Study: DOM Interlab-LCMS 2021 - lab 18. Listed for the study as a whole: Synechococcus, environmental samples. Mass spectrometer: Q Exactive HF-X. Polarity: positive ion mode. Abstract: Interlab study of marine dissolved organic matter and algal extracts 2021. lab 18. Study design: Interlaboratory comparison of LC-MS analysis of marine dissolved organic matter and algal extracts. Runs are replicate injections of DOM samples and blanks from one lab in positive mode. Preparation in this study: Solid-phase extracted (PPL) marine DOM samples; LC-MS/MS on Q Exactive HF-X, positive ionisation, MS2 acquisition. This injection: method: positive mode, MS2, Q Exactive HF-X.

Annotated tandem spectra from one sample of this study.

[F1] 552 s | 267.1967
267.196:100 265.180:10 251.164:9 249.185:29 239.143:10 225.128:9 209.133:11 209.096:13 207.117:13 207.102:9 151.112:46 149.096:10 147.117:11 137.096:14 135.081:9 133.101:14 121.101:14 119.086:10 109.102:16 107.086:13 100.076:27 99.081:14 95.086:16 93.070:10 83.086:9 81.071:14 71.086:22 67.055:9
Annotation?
Ion C16H27O3+, likely [M+H]+ of C16H26O3; structure open.
Peaks: 267.196: C16H27O3+ precursor | 251.164: C15H23O3+ | 249.185: C16H25O2+ | 151.112: C10H15O+ | 149.096: C10H13O+ | 147.117: C11H15+ | 137.096: C9H13O+ | 135.081: C9H11O+ | 133.101: C10H13+ | 121.101: C9H13+ | 119.086: C9H11+ | 109.102: C8H13+ | 107.086: C8H11+ | 99.081: C6H11O+ | 95.086: C7H11+ | 93.070: C7H9+ | 83.086: C6H11+ | 81.071: C6H9+ | 71.086: C5H11+ | 67.055: C5H7+

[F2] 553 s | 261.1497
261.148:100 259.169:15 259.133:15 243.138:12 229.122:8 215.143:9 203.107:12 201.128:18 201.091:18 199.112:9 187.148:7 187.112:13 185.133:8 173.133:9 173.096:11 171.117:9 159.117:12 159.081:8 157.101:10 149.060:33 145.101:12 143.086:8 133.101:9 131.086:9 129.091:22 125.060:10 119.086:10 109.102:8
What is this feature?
Composition C16H21O3+; not identified further.
Peaks: 261.148: C16H21O3+ precursor | 243.138: C16H19O2+ | 229.122: C15H17O2+ | 215.143: C15H19O+ | 203.107: C13H15O2+ | 201.128: C14H17O+ | 201.091: C13H13O2+ | 199.112: C14H15O+ | 187.148: C14H19+ | 187.112: C13H15O+ | 185.133: C14H17+ | 173.133: C13H17+ | 173.096: C12H13O+ | 171.117: C13H15+ | 159.117: C12H15+ | 159.081: C11H11O+ | 157.101: C12H13+ | 149.060: C9H9O2+ | 145.101: C11H13+ | 143.086: C11H11+ | 133.101: C10H13+ | 131.086: C10H11+ | 129.091: C7H13O2+ | 125.060: C7H9O2+ | 119.086: C9H11+ | 109.102: C8H13+

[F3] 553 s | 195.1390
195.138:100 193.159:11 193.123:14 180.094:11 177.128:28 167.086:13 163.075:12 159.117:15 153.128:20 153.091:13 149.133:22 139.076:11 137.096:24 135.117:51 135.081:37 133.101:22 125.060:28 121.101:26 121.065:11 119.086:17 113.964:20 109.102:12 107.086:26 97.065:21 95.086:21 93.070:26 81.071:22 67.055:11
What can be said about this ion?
Composition C12H19O2+; not identified further.
Peaks: 195.138: C12H19O2+ precursor | 177.128: C12H17O+ | 159.117: C12H15+ | 153.128: C10H17O+ | 153.091: C9H13O2+ | 149.133: C11H17+ | 139.076: C8H11O2+ | 137.096: C9H13O+ | 135.117: C10H15+ | 135.081: C9H11O+ | 133.101: C10H13+ | 125.060: C7H9O2+ | 121.101: C9H13+ | 121.065: C8H9O+ | 119.086: C9H11+ | 109.102: C8H13+ | 107.086: C8H11+ | 97.065: C6H9O+ | 95.086: C7H11+ | 93.070: C7H9+ | 81.071: C6H9+ | 67.055: C5H7+

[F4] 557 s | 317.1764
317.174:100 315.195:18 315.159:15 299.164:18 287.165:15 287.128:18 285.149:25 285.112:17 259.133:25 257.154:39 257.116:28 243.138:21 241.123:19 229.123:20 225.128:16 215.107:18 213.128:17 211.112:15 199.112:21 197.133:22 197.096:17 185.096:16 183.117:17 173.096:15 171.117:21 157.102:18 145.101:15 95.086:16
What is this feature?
Composition C19H25O4+; not identified further.
Peaks: 317.174: C19H25O4+ precursor | 299.164: C19H23O3+ | 287.165: C18H23O3+ | 287.128: C17H19O4+ | 285.149: C18H21O3+ | 259.133: C16H19O3+ | 257.154: C17H21O2+ | 257.116: C16H17O3+ | 243.138: C16H19O2+ | 241.123: C16H17O2+ | 229.123: C15H17O2+ | 225.128: C16H17O+ | 215.107: C14H15O2+ | 213.128: C15H17O+ | 211.112: C15H15O+ | 199.112: C14H15O+ | 197.133: C15H17+ | 197.096: C14H13O+ | 185.096: C13H13O+ | 183.117: C14H15+ | 173.096: C12H13O+ | 171.117: C13H15+ | 157.102: C12H13+ | 145.101: C11H13+ | 95.086: C7H11+

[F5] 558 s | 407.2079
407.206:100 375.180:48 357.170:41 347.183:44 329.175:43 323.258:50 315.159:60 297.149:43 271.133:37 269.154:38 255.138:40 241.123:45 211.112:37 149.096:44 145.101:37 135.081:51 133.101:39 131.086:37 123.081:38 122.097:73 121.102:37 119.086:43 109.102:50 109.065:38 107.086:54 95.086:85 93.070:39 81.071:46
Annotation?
Ion C22H31O7+, likely [M+H]+ of C22H30O7; structure open.
Peaks: 407.206: C22H31O7+ precursor | 375.180: C21H27O6+ | 357.170: C21H25O5+ | 329.175: C20H25O4+ | 315.159: C19H23O4+ | 297.149: C19H21O3+ | 271.133: C17H19O3+ | 269.154: C18H21O2+ | 255.138: C17H19O2+ | 241.123: C16H17O2+ | 211.112: C15H15O+ | 149.096: C10H13O+ | 145.101: C11H13+ | 135.081: C9H11O+ | 133.101: C10H13+ | 131.086: C10H11+ | 123.081: C8H11O+ | 121.102: C9H13+ | 119.086: C9H11+ | 109.102: C8H13+ | 109.065: C7H9O+ | 107.086: C8H11+ | 95.086: C7H11+ | 93.070: C7H9+ | 81.071: C6H9+

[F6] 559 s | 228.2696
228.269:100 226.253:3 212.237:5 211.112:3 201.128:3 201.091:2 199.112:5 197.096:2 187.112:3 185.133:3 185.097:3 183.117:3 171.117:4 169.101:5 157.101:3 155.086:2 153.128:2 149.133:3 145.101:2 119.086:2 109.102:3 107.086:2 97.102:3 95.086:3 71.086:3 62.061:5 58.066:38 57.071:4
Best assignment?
Composition C15H34N+; not identified further.
Peaks: 228.269: C15H34N+ precursor | 212.237: C14H30N+ | 97.102: C7H13+ | 71.086: C5H11+ | 57.071: C4H9+

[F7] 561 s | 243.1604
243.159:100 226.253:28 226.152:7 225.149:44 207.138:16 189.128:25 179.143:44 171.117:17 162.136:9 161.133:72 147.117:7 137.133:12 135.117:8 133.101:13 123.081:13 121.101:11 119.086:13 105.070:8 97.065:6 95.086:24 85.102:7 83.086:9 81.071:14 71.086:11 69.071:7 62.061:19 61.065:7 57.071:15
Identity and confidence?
Composition C13H23O4+; not identified further. Class: Fatty Acyls.
Peaks: 243.159: C13H23O4+ precursor | 225.149: C13H21O3+ | 207.138: C13H19O2+ | 189.128: C13H17O+ | 179.143: C12H19O+ | 171.117: C13H15+ | 161.133: C12H17+ | 147.117: C11H15+ | 137.133: C10H17+ | 135.117: C10H15+ | 133.101: C10H13+ | 123.081: C8H11O+ | 121.101: C9H13+ | 119.086: C9H11+ | 105.070: C8H9+ | 97.065: C6H9O+ | 95.086: C7H11+ | 85.102: C6H13+ | 83.086: C6H11+ | 81.071: C6H9+ | 71.086: C5H11+ | 69.071: C5H9+ | 61.065: C3H9O+ | 57.071: C4H9+

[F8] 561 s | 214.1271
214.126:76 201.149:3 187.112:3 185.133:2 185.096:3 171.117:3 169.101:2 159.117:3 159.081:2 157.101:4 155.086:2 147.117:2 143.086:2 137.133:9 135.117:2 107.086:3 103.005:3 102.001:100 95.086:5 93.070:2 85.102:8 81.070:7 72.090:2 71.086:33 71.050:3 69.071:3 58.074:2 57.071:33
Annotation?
[M+H]+ of C11H19NOS: Octhilinone, CCCCCCCCn1sccc1=O.
Ranked candidates for C11H19NOS [M+H]+: Octhilinone, CCCCCCCCn1sccc1=O 0.91 | none of these 0.09
Peaks: 214.126: C11H20NOS+ precursor | 137.133: C10H17+ | 102.001: C3H4NOS+ | 95.086: C7H11+ | 85.102: C6H13+ (piece *CCCCCC) | 81.070: C6H9+ | 71.086: C5H11+ (piece *CCCCC) | 57.071: C4H9+ (piece *CCCC)

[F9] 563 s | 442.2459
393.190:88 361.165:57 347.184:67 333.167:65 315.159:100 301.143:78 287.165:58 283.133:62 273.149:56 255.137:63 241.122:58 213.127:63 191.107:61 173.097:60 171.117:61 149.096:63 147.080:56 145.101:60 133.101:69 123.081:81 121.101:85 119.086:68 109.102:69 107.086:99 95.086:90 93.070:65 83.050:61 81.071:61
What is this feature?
Ion C22H36NO8+, likely [M+NH4]+ of C22H32O8; structure open.
Peaks: 393.190: C21H29O7+ | 361.165: C20H25O6+ | 315.159: C19H23O4+ | 241.122: C16H17O2+ | 213.127: C15H17O+ | 191.107: C12H15O2+ | 173.097: C12H13O+ | 171.117: C13H15+ | 149.096: C10H13O+ | 147.080: C10H11O+ | 145.101: C11H13+ | 133.101: C10H13+ | 123.081: C8H11O+ | 121.101: C9H13+ | 119.086: C9H11+ | 109.102: C8H13+ | 107.086: C8H11+ | 95.086: C7H11+ | 93.070: C7H9+ | 83.050: C5H7O+ | 81.071: C6H9+

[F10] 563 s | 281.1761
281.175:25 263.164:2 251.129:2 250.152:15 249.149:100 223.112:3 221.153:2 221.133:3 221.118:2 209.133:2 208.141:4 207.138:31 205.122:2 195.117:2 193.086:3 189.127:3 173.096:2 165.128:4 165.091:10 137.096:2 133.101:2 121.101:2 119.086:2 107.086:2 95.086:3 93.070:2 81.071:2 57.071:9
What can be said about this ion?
Composition C16H25O4+; not identified further.
Peaks: 281.175: C16H25O4+ precursor | 249.149: C15H21O3+ | 207.138: C13H19O2+ | 165.091: C10H13O2+ | 57.071: C4H9+

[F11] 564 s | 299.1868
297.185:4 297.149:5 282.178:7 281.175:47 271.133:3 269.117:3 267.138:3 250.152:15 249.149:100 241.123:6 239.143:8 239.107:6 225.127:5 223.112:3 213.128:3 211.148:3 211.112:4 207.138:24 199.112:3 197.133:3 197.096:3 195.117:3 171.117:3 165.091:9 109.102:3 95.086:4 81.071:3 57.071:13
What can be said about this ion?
Ion C16H27O5+, likely [M+H]+ of C16H26O5; structure open.
Peaks: 281.175: C16H25O4+ | 249.149: C15H21O3+ | 207.138: C13H19O2+ | 165.091: C10H13O2+ | 95.086: C7H11+ | 57.071: C4H9+

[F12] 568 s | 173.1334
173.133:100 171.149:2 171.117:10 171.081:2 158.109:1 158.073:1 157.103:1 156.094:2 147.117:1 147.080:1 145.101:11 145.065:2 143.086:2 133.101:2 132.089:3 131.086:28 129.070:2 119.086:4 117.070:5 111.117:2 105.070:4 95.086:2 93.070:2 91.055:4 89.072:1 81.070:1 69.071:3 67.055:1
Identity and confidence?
Composition C13H17+; not identified further.
Peaks: 173.133: C13H17+ precursor | 145.101: C11H13+ | 143.086: C11H11+ | 133.101: C10H13+ | 131.086: C10H11+ | 129.070: C10H9+ | 119.086: C9H11+ | 117.070: C9H9+ | 105.070: C8H9+ | 95.086: C7H11+ | 93.070: C7H9+ | 91.055: C7H7+ | 81.070: C6H9+ | 69.071: C5H9+ | 67.055: C5H7+
